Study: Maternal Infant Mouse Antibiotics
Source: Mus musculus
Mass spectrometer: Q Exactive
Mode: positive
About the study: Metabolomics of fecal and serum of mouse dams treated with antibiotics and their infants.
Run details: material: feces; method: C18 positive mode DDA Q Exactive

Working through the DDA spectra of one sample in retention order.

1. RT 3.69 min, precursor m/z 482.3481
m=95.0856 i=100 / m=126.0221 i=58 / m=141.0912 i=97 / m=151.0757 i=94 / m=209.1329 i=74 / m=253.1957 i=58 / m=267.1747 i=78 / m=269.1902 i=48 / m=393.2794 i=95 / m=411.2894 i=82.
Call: The ion is C27H48NO6+.
Peak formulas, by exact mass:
  95.0856 C7H11+
  141.0912 C8H13O2+
  151.0757 C9H11O2+
  209.1329 C16H17+
  253.1957 C19H25+
  393.2794 C27H37O2+ loss of H11NO4
  411.2894 C27H39O3+ loss of H9NO3

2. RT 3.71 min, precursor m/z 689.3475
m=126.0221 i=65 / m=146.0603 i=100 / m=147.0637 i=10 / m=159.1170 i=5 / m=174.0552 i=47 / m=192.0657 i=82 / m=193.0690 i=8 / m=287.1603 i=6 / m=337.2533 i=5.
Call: No annotation.

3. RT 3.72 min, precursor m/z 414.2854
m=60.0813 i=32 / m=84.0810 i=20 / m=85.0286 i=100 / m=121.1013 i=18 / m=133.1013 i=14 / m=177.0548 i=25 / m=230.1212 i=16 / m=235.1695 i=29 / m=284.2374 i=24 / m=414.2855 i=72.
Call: CAR 15:2;O2, C22H39NO6, [M+H]+; acylcarnitine by its class-specific fragments. The places of the oxygens and of any double bond are not determined.
Peak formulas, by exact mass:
  60.0813 C3H10N+
  84.0810 C5H10N+
  85.0286 C4H5O2+
  121.1013 C9H13+
  133.1013 C10H13+
  177.0548 C10H9O3+
  235.1695 C15H23O2+ loss of C7H17NO4
  284.2374 C20H30N+ loss of C2H10O6
  414.2855 precursor

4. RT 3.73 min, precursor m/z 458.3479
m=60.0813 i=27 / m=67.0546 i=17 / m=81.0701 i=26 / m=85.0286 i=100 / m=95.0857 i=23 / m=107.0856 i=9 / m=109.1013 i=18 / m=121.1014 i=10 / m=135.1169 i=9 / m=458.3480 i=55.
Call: acylcarnitine; CAR 18:1;O2; C25H47NO6; [M+H]+.
Peak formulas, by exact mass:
  60.0813 C3H10N+
  67.0546 C5H7+
  81.0701 C6H9+
  85.0286 C4H5O2+
  95.0857 C7H11+
  107.0856 C8H11+
  109.1013 C8H13+
  121.1014 C9H13+
  135.1169 C10H15+
  458.3480 precursor

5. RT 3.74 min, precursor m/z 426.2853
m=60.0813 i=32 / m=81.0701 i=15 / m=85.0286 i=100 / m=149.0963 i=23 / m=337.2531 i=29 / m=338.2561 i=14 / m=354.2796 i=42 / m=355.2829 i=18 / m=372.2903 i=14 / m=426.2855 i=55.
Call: CAR 16:3;O2, C23H39NO6, [M+H]+; acylcarnitine by its class-specific fragments.
Peak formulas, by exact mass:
  60.0813 C3H10N+
  81.0701 C6H9+
  85.0286 C4H5O2+
  149.0963 C10H13O+
  426.2855 precursor

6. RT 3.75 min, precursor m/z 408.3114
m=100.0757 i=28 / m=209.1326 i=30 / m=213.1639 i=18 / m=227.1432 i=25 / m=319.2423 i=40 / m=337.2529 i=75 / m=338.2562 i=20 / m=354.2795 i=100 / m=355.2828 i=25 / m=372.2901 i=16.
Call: Level 3: related to the [M+H]+ ion of glycocholic acid, CC(CCC(=O)NCC(=O)O)C1CCC2C3C(O)CC4CC(O)CCC4(C)C3CC(O)C12C, with -C2H2O2 (-58.0055 Da). Ion C24H42NO4+, neutral C24H41NO4. Treat the relationship as a lead only.
Peak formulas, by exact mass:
  100.0757 C5H10NO+
  209.1326 C16H17+ loss of C8H25NO4
  213.1639 C16H21+ loss of C8H21NO4
  319.2423 C24H31+ loss of H11NO4
  337.2529 C24H33O+ loss of H9NO3
  354.2795 C24H36NO+ loss of 3 H2O
  372.2901 C24H38NO2+ loss of 2 H2O

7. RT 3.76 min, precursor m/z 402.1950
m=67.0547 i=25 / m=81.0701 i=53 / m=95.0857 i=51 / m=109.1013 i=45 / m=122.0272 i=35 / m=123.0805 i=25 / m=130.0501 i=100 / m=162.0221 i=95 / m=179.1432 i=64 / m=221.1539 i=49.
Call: The ion is C19H32NO6S+. Likely class: Carboxylic acids and derivatives.
Peak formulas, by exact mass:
  67.0547 C5H7+
  81.0701 C6H9+
  95.0857 C7H11+
  109.1013 C8H13+
  122.0272 C3H8NO2S+
  123.0805 C8H11O+
  130.0501 C5H8NO3+
  162.0221 C5H8NO3S+
  179.1432 C12H19O+
  221.1539 C14H21O2+ loss of C5H11NO4S

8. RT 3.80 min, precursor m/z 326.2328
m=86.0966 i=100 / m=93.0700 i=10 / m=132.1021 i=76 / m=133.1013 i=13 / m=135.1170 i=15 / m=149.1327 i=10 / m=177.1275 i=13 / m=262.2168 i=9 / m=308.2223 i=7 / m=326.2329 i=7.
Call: C18H32NO4+; most likely C18H31NO4 as [M+H]+. No structure assigned.
Candidates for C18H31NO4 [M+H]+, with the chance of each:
  0.21 N-<9,10-dihydrojasmonoyl>-(S)-isoleucine, CCCCCC1C(=O)CCC1CC(=O)NC(C(=O)O)C(C)CC
  0.79 other
Peak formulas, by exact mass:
  86.0966 C5H12N+
  93.0700 C7H9+
  132.1021 C6H14NO2+ loss of C12H18O2
  133.1013 C10H13+ loss of C8H19NO4
  135.1170 C10H15+ loss of C8H17NO4
  149.1327 C11H17+ loss of C7H15NO4
  177.1275 C12H17O+ loss of C6H15NO3
  262.2168 C17H28NO+ loss of CH2O2 + H2O
  308.2223 C18H30NO3+ loss of H2O
  326.2329 precursor

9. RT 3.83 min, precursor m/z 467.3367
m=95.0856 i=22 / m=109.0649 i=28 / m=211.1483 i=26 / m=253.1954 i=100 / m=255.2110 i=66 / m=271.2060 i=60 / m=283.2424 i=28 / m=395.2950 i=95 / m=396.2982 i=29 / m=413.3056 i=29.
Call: C27H47O6+; most likely C27H46O6 as [M+H]+. No structure assigned.
Candidates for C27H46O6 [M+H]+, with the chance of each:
  0.23 CC(CCC(O)C(C)C1C(O)CC2C3C(O)CC4CC(O)CCC4(C)C3CCC21C)C(=O)O
  0.13 CC(CCC(O)C(C)C1CCC2C3C(O)CC4CC(O)CCC4(C)C3CC(O)C12C)C(=O)O
  0.05 CC(CCC(O)C(C)C1CC(O)C2C3C(O)CC4CC(O)CCC4(C)C3CCC12C)C(=O)O
  0.59 other
Peak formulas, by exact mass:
  95.0856 C7H11+
  109.0649 C7H9O+
  211.1483 C16H19+
  253.1954 C19H25+
  255.2110 C19H27+
  395.2950 C27H39O2+ loss of H8O4
  413.3056 C27H41O3+ loss of 3 H2O

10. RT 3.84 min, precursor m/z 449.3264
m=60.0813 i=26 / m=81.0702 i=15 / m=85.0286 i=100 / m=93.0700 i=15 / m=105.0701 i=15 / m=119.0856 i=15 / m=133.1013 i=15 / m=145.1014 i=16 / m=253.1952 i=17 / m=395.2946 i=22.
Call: The ion is C27H45O5+. Another ion of the same compound would help confirm this.
Peak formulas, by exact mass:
  81.0702 C6H9+
  85.0286 C4H5O2+
  93.0700 C7H9+
  105.0701 C8H9+
  119.0856 C9H11+
  133.1013 C10H13+
  145.1014 C11H13+
  395.2946 C27H39O2+ loss of 3 H2O

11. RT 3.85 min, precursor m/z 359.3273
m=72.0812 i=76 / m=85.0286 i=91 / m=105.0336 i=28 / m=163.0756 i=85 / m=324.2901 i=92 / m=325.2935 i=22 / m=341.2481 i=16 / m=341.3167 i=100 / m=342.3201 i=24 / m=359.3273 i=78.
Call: C20H43N2O3+; most likely C20H42N2O3 as [M+H]+. No structure assigned.
Candidates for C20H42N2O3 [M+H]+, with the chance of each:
  0.06 NCCCCNC(=O)CCCCCCCCC(O)CCCCCCO (in silico)
  0.05 NCCCCNC(=O)CCCCCCCC(O)CCCCCCCO (in silico)
  0.89 other
Peak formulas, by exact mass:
  72.0812 C4H10N+
  85.0286 C4H5O2+
  105.0336 C7H5O+
  324.2901 C20H38NO2+ loss of H2O + NH3
  341.3167 C20H41N2O2+ loss of H2O
  359.3273 precursor

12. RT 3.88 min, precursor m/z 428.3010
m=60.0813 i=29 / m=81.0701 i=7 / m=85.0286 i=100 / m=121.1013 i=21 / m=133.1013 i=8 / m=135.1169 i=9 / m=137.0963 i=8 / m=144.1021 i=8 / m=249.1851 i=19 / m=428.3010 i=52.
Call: CAR 16:2;O2, C23H41NO6, [M+H]+; acylcarnitine by its class-specific fragments.
Peak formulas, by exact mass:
  60.0813 C3H10N+
  81.0701 C6H9+
  85.0286 C4H5O2+
  121.1013 C9H13+
  133.1013 C10H13+
  135.1169 C10H15+
  137.0963 C9H13O+
  144.1021 C7H14NO2+
  249.1851 C16H25O2+ loss of C7H17NO4
  428.3010 precursor

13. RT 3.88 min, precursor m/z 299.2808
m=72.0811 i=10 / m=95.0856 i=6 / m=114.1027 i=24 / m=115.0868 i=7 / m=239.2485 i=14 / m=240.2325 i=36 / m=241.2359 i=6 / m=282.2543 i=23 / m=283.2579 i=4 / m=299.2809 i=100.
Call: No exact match. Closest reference: 1-(4-aminobutyl)guanidine dodecanoic acid, CCCCCCCCCCCC(=O)NCCCCN=C(N)N ([M+H]+ 313.2962), shifted by -14.0157 (-CH2). Formula C16H34N4O, [M+H]+. Suggests one CH2 fewer (demethylated form or lower homolog). Treat the relationship as a lead only.
Peak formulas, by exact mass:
  72.0811 C4H10N+
  95.0856 C7H11+
  114.1027 C5H12N3+ loss of C11H23NO
  115.0868 C5H11N2O+ loss of C11H24N2
  239.2485 C15H31N2+ loss of CH4N2O
  240.2325 C15H30NO+ loss of CH5N3
  282.2543 C16H32N3O+ loss of NH3
  299.2809 precursor

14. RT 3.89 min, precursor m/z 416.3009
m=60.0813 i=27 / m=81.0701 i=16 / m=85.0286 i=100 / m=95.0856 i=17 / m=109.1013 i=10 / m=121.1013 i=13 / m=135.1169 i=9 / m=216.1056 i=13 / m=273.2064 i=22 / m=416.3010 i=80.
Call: Lipid: CAR 15:1;O2 (C22H41NO6, [M+H]+).
Peak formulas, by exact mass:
  60.0813 C3H10N+
  81.0701 C6H9+
  85.0286 C4H5O2+
  95.0856 C7H11+
  109.1013 C8H13+
  121.1013 C9H13+
  135.1169 C10H15+
  273.2064 C15H29O4+ loss of C7H13NO2
  416.3010 precursor

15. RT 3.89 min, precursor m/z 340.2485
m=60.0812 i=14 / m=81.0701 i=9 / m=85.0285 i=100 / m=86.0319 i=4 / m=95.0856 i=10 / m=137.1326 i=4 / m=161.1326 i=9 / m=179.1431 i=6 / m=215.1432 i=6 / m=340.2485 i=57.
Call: Level 3: CAR 12:2 | C19H33NO4 | [M+H]+. Double-bond position and branching are not determined.
Peak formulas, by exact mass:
  60.0812 C3H10N+
  81.0701 C6H9+
  85.0285 C4H5O2+
  95.0856 C7H11+
  137.1326 C10H17+
  161.1326 C12H17+ loss of C7H17NO4
  179.1431 C12H19O+ loss of C7H15NO3
  340.2485 precursor

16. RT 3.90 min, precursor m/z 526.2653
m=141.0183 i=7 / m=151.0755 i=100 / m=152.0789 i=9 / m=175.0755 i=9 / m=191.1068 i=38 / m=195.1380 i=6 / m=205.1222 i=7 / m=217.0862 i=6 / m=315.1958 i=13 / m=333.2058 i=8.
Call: C26H40NO10+; most likely C26H36O10 as [M+NH4]+. No structure assigned.
Peak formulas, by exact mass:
  141.0183 C6H5O4+
  151.0755 C9H11O2+
  175.0755 C11H11O2+
  191.1068 C12H15O2+
  195.1380 C12H19O2+
  205.1222 C13H17O2+
  217.0862 C13H13O3+
  315.1958 C20H27O3+
  333.2058 C20H29O4+ loss of C6H11NO6

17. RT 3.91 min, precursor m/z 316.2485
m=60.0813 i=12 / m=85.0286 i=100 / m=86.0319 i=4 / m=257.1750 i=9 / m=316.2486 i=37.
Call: C17H33NO4, seen as [M+H]+: CAR 10:0.
Peak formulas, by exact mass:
  60.0813 C3H10N+
  85.0286 C4H5O2+
  257.1750 C14H25O4+ loss of C3H9N
  316.2486 precursor

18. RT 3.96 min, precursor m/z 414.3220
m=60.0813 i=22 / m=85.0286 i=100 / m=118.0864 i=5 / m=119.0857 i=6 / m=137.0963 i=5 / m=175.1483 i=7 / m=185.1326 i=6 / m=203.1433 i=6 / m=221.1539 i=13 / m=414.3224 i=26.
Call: Lipid: CAR 16:1;O (C23H43NO5, [M+H]+).
Peak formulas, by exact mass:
  60.0813 C3H10N+
  85.0286 C4H5O2+
  118.0864 C5H12NO2+
  119.0857 C9H11+
  137.0963 C9H13O+
  175.1483 C13H19+
  185.1326 C14H17+
  203.1433 C14H19O+
  221.1539 C14H21O2+ loss of C9H23NO3
  414.3224 precursor

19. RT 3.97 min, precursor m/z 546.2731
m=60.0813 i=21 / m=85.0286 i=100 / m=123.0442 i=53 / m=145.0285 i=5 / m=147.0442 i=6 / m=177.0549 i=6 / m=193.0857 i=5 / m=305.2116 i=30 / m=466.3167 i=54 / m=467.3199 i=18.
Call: C26H44NO9S+; most likely C26H43NO9S as [M+H]+. No structure assigned.
Candidates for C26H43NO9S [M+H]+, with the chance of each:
  0.22 C[N+](C)(C)CC(CC(=O)[O-])OC(=O)CCCCCCCCCCCCc1cc(O)cc(OS(=O)(=O)O)c1 (in silico)
  0.78 other
Peak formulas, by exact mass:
  60.0813 C3H10N+
  85.0286 C4H5O2+
  123.0442 C7H7O2+
  145.0285 C9H5O2+
  147.0442 C9H7O2+
  177.0549 C10H9O3+
  193.0857 C11H13O3+
  305.2116 C19H29O3+
  466.3167 C26H44NO6+ loss of SO3

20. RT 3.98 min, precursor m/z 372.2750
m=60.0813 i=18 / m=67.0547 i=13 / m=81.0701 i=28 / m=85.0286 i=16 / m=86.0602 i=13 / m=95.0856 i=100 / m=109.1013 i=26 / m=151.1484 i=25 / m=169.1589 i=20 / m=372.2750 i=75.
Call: C20H38NO5+; most likely C20H37NO5 as [M+H]+. No structure assigned.
Peak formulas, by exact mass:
  60.0813 C3H10N+
  67.0547 C5H7+
  81.0701 C6H9+
  85.0286 C4H5O2+
  86.0602 C4H8NO+
  95.0856 C7H11+
  109.1013 C8H13+
  151.1484 C11H19+
  169.1589 C11H21O+
  372.2750 precursor
